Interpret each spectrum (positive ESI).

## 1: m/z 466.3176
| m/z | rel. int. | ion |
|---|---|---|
| 412.2860 | 100 | C26H38NO3+ (3 H2O lost) |
| 430.2962 | 68 | C26H40NO4+ (2 H2O lost) |
| 337.2517 | 48 | C24H33O+ |
| 431.3043 | 32 |  |
| 466.3162 | 26 | precursor |
| 413.2872 | 25 |  |
| 319.2389 | 25 | C24H31+ |
| 227.1425 | 23 | C16H19O+ |
| 213.1634 | 21 | C16H21+ |
| 448.3054 | 18 | C26H42NO5+ (H2O lost) |
-> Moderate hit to glycocholic acid, CC(CCC(=O)NCC(=O)O)C1CCC2C3C(O)CC4CC(O)CCC4(C)C3CC(O)C12C; C26H43NO6 as [M+H]+. The formula is firmer than the structure. Observed at 3.5 min.

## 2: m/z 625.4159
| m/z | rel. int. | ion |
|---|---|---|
| 625.4160 | 100 | precursor |
| 597.4218 | 31 | C31H57N4O7+ (CO lost) |
| 140.1433 | 23 | C9H18N+ |
| 285.2169 | 19 | C15H29N2O3+ |
| 512.3316 | 15 |  |
| 214.1427 | 15 | C11H20NO3+ |
| 339.2635 | 11 |  |
| 172.1327 | 9 | C9H18NO2+ |
| 367.2570 | 9 |  |
| 598.4219 | 8 |  |
-> Likely formula C32H56N4O8 ([M+H]+, ion C32H57N4O8+). Class: Peptidomimetics. Confidence 0.96. Observed at 6.9 min.
Structure candidates for C32H56N4O8 [M+H]+, most likely first: Sporidesmolide-III, CC(C)CC1NC(=O)C(C(C)C)NC(=O)C(C(C)C)OC(=O)C(CC(C)C)NC(=O)C(C(C)C)NC(=O)C(C(C)C)OC1=O (0.40) | CC(C)CC1NC(=O)C(C(C)C)NC(=O)C(O)C(C)CC(=O)C(CC(C)C)NC(=O)C(C(C)C)NC(=O)C(O)C(C)CC1=O (0.03) | other (0.57)

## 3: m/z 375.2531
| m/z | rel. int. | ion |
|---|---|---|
| 233.1521 | 100 | C15H21O2+ |
| 375.2520 | 91 | precursor |
| 357.2426 | 54 | C23H33O3+ (H2O lost) |
| 205.1572 | 34 | C14H21O+ |
| 347.2576 | 18 | C22H35O3+ (CO lost) |
| 125.0979 | 17 |  |
| 149.0622 | 15 |  |
| 165.0893 | 14 | C10H13O2+ |
| 358.2473 | 14 |  |
| 145.0992 | 13 |  |
-> Tentative composition C23H35O4+. Confidence 0.81. Observed at 5.0 min.

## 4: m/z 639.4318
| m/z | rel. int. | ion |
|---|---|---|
| 639.4327 | 100 | precursor |
| 100.1131 | 40 | C6H14N+ |
| 228.1623 | 23 |  |
| 299.2278 | 22 |  |
| 327.2276 | 16 | C17H31N2O4+ |
| 611.4321 | 12 | C32H59N4O7+ (CO lost) |
| 172.1341 | 11 | C9H18NO2+ |
| 612.4270 | 8 | C32H58N3O8+ (HCN lost) |
| 285.2177 | 7 | C15H29N2O3+ |
| 328.2250 | 7 |  |
-> Likely formula C33H58N4O8 ([M+H]+, ion C33H59N4O8+). Class: Peptidomimetics. Confidence 0.92. Observed at 7.8 min.
Structure candidates for C33H58N4O8 [M+H]+, most likely first: Sporidesmolide-I, CC(C)CC1N=C(O)C(C(C)C)N=C(O)C(C(C)C)OC(=O)C(CC(C)C)N(C)C(=O)C(C(C)C)N=C(O)C(C(C)C)OC1=O (0.30) | CC(C)CC1NC(=O)C(C(C)C)NC(=O)CC(C)COC(=O)C(CC(C)C)N(C)C(=O)C(C(C)C)NC(=O)C(C(C)C)OC1=O (0.15) | other (0.55)

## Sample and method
Organism listed for the study: Fungi
Instrument: maXis
Study design: A collection of fungal isolates from varied environments profiled by LC-MS on a maXis instrument for the GNPS platform.
Method: maXis
Dataset: Fungi Collection
